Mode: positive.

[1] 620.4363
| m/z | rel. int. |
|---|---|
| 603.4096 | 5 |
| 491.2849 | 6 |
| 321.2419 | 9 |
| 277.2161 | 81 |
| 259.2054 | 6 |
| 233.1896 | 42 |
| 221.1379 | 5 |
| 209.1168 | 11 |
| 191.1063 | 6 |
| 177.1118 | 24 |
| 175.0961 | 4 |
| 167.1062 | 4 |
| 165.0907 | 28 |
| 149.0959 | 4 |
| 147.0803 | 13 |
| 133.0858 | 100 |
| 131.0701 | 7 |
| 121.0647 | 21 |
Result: Ion C32H62NO10+, likely [M+NH4]+ of C32H58O10; structure open. Estimated probability 1.00. tR 840 s.
Structure candidates for C32H58O10 [M+NH4]+, most likely first: Igepal CA, CC(C)(C)CC(C)(C)c1ccc(OCCOCCOCCOCCOCCOCCOCCOCCOCCO)cc1: 0.44; CCCCCCCCc1ccc(OCCOCCOCCOCCOCCOCCOCCOCCOCCO)cc1: 0.14; something else: 0.42

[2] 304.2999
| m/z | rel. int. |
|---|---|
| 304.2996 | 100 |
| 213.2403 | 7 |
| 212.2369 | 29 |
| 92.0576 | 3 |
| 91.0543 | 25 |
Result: Fragment formulas: 212.2369 C14H30N+, 91.0543 C7H7+. Benzododecinium, CCCCCCCCCCCC[N+](C)(C)Cc1ccccc1 or a close isomer (C21H38N, [M]+). Class: Benzene and substituted derivatives. Estimated probability 0.97. tR 848 s.
Structure candidates for C21H38N [M]+, most likely first: Benzododecinium, CCCCCCCCCCCC[N+](C)(C)Cc1ccccc1: 0.97; something else: 0.03

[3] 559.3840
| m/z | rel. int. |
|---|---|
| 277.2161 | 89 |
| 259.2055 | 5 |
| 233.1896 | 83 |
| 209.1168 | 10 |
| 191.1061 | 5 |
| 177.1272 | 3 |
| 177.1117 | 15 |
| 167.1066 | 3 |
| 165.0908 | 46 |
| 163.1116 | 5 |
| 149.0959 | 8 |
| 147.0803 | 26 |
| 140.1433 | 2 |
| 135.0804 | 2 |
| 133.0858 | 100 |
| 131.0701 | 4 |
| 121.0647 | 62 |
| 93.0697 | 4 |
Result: Main product ions: 277.2161 C18H29O2+, 133.0858 C6H13O3+. Level 3: related to the [M+H]+ ion of Nonoxynol-9, CCCCCCCCCc1ccc(OCCOCCOCCOCCOCCOCCOCCOCCOCCO)cc1, with -C3H6O (-58.0419 Da). That gives C30H54O9 ([M+H]+). The formula is firmer than the structure. tR 862 s.

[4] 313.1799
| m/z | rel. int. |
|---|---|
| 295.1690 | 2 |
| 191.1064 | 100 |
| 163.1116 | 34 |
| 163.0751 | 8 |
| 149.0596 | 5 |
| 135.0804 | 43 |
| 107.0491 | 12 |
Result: Fragments: 191.1064 C12H15O2+, 163.1116 C11H15O+, 135.0804 C9H11O+, 107.0491 C7H7O+. Ion formula C20H25O3+; adduct and structure open. Estimated probability 1.00. tR 874 s.

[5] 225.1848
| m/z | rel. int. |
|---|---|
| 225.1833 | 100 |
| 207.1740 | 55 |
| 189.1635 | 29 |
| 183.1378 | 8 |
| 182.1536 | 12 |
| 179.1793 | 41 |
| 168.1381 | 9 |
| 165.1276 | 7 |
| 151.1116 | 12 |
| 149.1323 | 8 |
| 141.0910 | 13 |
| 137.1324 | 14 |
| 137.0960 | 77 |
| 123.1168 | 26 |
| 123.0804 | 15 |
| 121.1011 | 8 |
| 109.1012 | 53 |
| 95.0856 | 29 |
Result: Fragments: 207.1740 C14H23O+, 137.0960 C9H13O+. Ion formula C14H25O2+; adduct and structure open. Estimated probability 1.00. tR 879 s.

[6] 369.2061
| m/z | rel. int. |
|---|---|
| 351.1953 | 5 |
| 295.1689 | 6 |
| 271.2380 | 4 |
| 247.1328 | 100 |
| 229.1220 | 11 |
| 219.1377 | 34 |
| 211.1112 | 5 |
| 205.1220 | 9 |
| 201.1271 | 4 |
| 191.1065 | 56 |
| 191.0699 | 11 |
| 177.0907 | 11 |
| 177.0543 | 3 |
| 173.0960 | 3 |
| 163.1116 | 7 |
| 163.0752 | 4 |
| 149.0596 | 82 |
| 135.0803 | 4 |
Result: Fragment formulas: 247.1328 C15H19O3+, 191.1065 C12H15O2+, 149.0596 C9H9O2+. Tentative composition C23H29O4+. Estimated probability 0.78. tR 890 s.

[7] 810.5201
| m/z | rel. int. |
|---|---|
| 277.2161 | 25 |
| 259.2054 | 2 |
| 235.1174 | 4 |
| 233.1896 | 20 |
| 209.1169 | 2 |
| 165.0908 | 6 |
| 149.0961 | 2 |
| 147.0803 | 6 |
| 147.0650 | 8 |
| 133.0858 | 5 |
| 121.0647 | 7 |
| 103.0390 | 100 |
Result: Ion C40H76NO15+, likely [M+NH4]+ of C40H72O15; structure open. Estimated probability 0.98. tR 894 s.
Structure candidates for C40H72O15 [M+NH4]+, most likely first: CCCCCCCCc1ccc(OCCOCCOCCOCCOCCOCCOCCOCCOCCOCCOCCOCCOCC(=O)O)cc1: 0.25; CC(C)(C)CC(C)(C)c1ccc(OCCOCCOCCOCCOCCOCCOCCOCCOCCOCCOCCOCCOCC(=O)O)cc1 (in silico): 0.13; something else: 0.62

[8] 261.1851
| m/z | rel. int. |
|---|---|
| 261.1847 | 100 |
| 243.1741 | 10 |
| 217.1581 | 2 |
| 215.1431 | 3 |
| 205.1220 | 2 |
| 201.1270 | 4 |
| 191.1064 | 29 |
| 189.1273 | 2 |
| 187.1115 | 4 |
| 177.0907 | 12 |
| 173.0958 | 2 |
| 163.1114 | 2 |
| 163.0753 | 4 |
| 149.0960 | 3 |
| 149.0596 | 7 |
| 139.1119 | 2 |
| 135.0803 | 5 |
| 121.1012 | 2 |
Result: Assigned ions: 243.1741 C17H23O+, 191.1064 C12H15O2+, 177.0907 C11H13O2+, 149.0596 C9H9O2+. Ion C17H25O2+, likely [M+H]+ of C17H24O2; structure open. Estimated probability 0.85. tR 899 s.

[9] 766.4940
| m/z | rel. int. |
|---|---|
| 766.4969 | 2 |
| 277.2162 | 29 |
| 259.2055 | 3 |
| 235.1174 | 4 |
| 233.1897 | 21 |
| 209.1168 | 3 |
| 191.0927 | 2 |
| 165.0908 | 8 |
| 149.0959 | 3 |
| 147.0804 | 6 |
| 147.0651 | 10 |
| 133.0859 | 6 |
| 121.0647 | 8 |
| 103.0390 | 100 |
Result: Ion C38H72NO14+, likely [M+NH4]+ of C38H68O14; structure open. Estimated probability 1.00. tR 905 s.
Structure candidates for C38H68O14 [M+NH4]+, most likely first: CCCCCCCCc1ccc(OCCOCCOCCOCCOCCOCCOCCOCCOCCOCCOCCOCC(=O)O)cc1: 0.20; CC(C)(C)CC(C)(C)c1ccc(OCCOCCOCCOCCOCCOCCOCCOCCOCCOCCOCCOCC(=O)O)cc1 (in silico): 0.13; something else: 0.67

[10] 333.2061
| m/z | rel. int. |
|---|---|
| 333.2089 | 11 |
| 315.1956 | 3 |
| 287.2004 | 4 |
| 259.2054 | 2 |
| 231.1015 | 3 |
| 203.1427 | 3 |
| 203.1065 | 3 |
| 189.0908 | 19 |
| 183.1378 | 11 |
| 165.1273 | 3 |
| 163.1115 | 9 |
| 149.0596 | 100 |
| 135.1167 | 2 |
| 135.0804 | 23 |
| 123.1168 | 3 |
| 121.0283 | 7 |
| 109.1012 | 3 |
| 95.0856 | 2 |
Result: Ion formula C20H29O4+; adduct and structure open. Estimated probability 0.99. tR 906 s.

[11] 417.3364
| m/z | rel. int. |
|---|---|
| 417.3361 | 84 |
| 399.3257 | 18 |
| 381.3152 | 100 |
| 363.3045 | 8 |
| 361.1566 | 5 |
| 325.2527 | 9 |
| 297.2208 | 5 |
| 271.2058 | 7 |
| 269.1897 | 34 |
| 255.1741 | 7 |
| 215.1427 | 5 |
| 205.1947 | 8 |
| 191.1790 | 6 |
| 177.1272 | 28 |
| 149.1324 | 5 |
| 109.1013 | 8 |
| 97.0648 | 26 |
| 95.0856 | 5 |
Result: Ion C27H45O3+, likely [M+H]+ of C27H44O3; structure open. Estimated probability 0.76. tR 910 s.

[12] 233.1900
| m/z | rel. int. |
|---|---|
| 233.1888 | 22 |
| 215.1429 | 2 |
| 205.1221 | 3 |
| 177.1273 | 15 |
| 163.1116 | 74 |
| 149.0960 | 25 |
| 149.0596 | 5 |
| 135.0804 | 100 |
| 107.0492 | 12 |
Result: Main product ions: 177.1273 C12H17O+, 163.1116 C11H15O+, 149.0960 C10H13O+, 135.0804 C9H11O+. Ion formula C16H25O+; adduct and structure open. Estimated probability 1.00. tR 914 s.
Structure candidates for C16H24O [M+H]+, most likely first: 6-ethoxy-1,1,4,4-tetramethyl-2,3-dihydronaphthalene, CCOc1ccc2c(c1)C(C)(C)CCC2(C)C: 0.06; 3-ethyl-5,5,8,8-tetramethyl-6,7-dihydronaphthalen-2-ol, CCc1cc2c(cc1O)C(C)(C)CCC2(C)C: 0.05; something else: 0.89

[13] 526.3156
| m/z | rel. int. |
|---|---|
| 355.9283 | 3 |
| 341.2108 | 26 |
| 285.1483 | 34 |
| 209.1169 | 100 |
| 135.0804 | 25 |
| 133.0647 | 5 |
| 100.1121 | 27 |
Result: Fragment formulas: 341.2108 C22H29O3+, 285.1483 C18H21O3+, 209.1169 C12H17O3+. Ion formula C31H44NO6+; adduct and structure open. Estimated probability 0.98. tR 921 s.

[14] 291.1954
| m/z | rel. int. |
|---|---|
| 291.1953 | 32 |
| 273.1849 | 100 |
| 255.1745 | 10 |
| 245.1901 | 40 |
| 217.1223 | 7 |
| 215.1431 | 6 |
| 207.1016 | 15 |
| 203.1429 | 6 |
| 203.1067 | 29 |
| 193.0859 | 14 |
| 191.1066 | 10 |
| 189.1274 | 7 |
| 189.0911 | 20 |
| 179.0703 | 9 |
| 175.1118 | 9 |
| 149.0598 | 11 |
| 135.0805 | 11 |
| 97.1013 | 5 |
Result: Ion C18H27O3+, likely [M+H]+ of C18H26O3; structure open. Estimated probability 0.89. tR 926 s.

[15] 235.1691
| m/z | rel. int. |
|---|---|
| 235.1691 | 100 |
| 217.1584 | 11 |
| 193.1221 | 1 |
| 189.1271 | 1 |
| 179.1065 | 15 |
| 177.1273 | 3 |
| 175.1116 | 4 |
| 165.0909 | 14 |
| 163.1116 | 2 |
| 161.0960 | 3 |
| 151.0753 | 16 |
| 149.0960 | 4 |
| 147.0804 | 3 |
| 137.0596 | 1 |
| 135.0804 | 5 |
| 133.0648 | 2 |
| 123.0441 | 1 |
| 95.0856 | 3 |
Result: Ion C15H23O2+, likely [M+H]+ of C15H22O2; structure open. Class: Organooxygen compounds. Estimated probability 0.98. tR 932 s.

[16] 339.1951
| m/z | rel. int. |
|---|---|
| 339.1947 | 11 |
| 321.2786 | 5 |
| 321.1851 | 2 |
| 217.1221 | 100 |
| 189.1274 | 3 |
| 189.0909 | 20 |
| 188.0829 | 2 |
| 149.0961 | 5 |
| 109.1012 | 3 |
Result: Ion formula C22H27O3+; adduct and structure open. Estimated probability 1.00. tR 949 s.

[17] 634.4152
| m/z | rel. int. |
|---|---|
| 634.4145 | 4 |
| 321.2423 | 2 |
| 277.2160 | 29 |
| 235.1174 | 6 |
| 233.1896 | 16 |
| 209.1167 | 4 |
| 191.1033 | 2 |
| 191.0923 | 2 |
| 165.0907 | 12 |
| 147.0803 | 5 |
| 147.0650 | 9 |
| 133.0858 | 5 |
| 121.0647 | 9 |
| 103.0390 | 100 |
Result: Ion C32H60NO11+, likely [M+NH4]+ of C32H56O11; structure open. Estimated probability 0.92. tR 958 s.
Structure candidates for C32H56O11 [M+NH4]+, most likely first: CC(C)(C)CC(C)(C)c1ccc(OCCOCCOCCOCCOCCOCCOCCOCCOCC(=O)O)cc1 (in silico): 0.16; CCCCCCCCc1ccc(OCCOCCOCCOCCOCCOCCOCCOCCOCC(=O)O)cc1: 0.07; CCCCCCCCc1ccccc1OCCOCCOCCOCCOCCOCCOCCOCCOCC(=O)O: 0.04; something else: 0.73

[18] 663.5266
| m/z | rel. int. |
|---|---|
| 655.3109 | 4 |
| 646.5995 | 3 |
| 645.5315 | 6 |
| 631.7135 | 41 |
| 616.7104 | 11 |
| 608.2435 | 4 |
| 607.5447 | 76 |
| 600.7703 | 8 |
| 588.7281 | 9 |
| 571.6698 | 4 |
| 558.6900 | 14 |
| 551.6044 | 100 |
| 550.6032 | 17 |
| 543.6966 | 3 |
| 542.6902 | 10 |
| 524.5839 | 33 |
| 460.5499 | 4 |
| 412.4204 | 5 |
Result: Unknown. tR 970 s.

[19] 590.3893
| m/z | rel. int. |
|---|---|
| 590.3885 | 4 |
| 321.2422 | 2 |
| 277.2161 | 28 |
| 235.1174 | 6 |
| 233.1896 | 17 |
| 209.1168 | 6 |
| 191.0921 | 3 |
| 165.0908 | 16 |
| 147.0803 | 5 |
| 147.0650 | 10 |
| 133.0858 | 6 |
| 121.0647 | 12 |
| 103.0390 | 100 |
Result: Ion C30H56NO10+, likely [M+NH4]+ of C30H52O10; structure open. Estimated probability 0.98. tR 979 s.
Structure candidates for C30H52O10 [M+NH4]+, most likely first: CC(C)(C)CC(C)(C)c1ccc(OCCOCCOCCOCCOCCOCCOCCOCC(=O)O)cc1 (in silico): 0.20; CCCCCCCCc1ccc(OCCOCCOCCOCCOCCOCCOCCOCC(=O)O)cc1: 0.08; something else: 0.72

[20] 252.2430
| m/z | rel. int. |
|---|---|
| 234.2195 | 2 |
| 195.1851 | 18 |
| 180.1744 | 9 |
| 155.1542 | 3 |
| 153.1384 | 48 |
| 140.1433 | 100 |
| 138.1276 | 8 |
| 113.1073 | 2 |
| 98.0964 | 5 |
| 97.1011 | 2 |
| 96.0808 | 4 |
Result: Ion C15H30N3+, likely [M+H]+ of C15H29N3; structure open. Estimated probability 0.98. tR 981 s.

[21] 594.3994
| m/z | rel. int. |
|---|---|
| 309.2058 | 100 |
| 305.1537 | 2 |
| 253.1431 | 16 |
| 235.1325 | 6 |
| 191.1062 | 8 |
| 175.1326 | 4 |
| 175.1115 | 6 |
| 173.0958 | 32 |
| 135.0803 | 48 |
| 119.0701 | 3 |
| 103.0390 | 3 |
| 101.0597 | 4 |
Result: Fragment formulas: 309.2058 C18H29O4+, 253.1431 C14H21O4+, 235.1325 C14H19O3+, 191.1062 C12H15O2+, 173.0958 C12H13O+, 135.0803 C9H11O+. Ion C33H56NO8+, likely [M+NH4]+ of C33H52O8; structure open. Estimated probability 0.99. tR 990 s.
Structure candidates for C33H52O8 [M+NH4]+, most likely first: CCCCOCCOCC(O)COc1ccc(C(C)(C)c2ccc(OCC(O)COCCOCCCC)cc2)cc1 (in silico): 0.21; something else: 0.79

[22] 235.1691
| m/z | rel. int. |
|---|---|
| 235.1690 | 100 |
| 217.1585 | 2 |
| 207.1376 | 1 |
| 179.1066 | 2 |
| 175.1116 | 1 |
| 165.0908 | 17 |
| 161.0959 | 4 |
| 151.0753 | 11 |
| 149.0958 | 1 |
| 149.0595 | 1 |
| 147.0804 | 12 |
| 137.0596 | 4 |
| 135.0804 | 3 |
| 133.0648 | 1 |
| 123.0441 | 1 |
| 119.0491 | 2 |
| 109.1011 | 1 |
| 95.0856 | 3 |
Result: Fragments: 165.0908 C10H13O2+, 147.0804 C10H11O+. Ion C15H23O2+, likely [M+H]+ of C15H22O2; structure open. Estimated probability 0.96. tR 995 s.

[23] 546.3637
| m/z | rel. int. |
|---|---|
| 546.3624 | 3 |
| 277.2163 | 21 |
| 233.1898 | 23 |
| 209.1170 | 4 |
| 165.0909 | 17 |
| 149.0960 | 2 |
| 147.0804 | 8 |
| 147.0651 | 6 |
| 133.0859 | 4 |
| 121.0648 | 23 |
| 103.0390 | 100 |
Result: Ion C28H52NO9+, likely [M+NH4]+ of C28H48O9; structure open. Estimated probability 0.99. tR 1002 s.
Structure candidates for C28H48O9 [M+NH4]+, most likely first: CC(C)(C)CC(C)(C)c1ccc(OCCOCCOCCOCCOCCOCCOCC(=O)O)cc1 (in silico): 0.21; something else: 0.79

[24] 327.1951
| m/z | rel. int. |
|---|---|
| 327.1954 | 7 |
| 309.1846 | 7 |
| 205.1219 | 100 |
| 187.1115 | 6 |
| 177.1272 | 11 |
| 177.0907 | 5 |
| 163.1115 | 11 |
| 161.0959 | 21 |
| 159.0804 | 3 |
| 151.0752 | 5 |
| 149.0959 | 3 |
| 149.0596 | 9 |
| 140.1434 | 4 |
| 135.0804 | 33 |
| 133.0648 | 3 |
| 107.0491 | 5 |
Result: Ion formula C21H27O3+; adduct and structure open. Estimated probability 0.99. tR 1012 s.

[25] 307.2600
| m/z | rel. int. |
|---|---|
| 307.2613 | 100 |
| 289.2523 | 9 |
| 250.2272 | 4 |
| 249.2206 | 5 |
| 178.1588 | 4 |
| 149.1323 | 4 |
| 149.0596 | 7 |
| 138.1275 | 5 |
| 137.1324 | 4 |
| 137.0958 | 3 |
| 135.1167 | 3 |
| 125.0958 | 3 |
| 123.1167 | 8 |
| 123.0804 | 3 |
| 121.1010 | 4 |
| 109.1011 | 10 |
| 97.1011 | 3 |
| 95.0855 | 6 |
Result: Ion formula C20H35O2+; adduct and structure open. Estimated probability 1.00. tR 1053 s.

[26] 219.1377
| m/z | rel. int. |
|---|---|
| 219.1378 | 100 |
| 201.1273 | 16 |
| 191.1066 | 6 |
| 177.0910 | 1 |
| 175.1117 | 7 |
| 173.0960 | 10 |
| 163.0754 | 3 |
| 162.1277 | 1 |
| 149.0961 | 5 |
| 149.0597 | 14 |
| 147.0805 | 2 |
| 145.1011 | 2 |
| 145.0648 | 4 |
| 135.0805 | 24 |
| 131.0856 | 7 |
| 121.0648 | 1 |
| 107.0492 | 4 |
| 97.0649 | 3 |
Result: Main product ions: 201.1273 C14H17O+, 173.0960 C12H13O+, 149.0597 C9H9O2+, 135.0805 C9H11O+. Ion formula C14H19O2+; adduct and structure open. Estimated probability 0.99. tR 1057 s.

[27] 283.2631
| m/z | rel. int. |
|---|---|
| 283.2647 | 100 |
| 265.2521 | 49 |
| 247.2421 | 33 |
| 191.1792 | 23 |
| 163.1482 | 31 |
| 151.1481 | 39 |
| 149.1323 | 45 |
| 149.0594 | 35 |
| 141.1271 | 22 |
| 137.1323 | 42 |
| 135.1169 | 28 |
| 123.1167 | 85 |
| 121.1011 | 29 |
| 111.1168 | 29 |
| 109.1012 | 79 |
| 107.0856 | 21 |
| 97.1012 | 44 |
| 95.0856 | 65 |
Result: Peaks explained: 265.2521 C18H33O+, 149.1323 C11H17+, 123.1167 C9H15+, 109.1012 C8H13+, 97.1012 C7H13+, 95.0856 C7H11+. Ion C18H35O2+, likely [M+H]+ of C18H34O2; structure open. Estimated probability 0.91. tR 1062 s.

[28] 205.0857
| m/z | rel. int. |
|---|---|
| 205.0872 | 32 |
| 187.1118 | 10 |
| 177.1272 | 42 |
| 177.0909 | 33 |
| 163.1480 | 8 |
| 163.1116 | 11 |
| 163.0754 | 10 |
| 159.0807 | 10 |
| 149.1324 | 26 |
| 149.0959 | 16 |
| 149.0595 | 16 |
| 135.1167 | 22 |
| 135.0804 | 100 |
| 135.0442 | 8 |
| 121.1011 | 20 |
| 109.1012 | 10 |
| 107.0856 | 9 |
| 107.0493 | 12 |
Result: Assigned ions: 177.0909 C11H13O2+, 149.0959 C10H13O+, 149.0595 C9H9O2+, 135.0804 C9H11O+, 121.1011 C9H13+, 107.0493 C7H7O+. Ion formula C12H13O3+; adduct and structure open. Estimated probability 0.94. tR 1066 s.

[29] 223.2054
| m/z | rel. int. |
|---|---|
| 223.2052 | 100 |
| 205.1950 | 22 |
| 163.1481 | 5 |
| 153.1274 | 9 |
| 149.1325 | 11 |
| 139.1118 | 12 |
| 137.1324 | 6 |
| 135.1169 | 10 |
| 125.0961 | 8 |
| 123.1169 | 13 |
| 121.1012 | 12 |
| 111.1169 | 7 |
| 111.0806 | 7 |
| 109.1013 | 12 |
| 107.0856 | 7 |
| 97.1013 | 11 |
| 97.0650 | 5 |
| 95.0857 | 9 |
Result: Ion formula C15H27O+; adduct and structure open. Estimated probability 1.00. tR 1080 s.

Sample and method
Source: Homo sapiens
Mass spectrometer: LTQ Orbitrap Velos
Study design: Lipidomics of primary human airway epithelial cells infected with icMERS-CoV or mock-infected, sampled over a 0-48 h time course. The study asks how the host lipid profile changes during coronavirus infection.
This injection: time: 12 h; material: primary human airway epithelial cells; method: lipidomics LC-MS/MS positive mode, HSS T3 column, LTQ Orbitrap Velos; treatment: mock infection
Dataset: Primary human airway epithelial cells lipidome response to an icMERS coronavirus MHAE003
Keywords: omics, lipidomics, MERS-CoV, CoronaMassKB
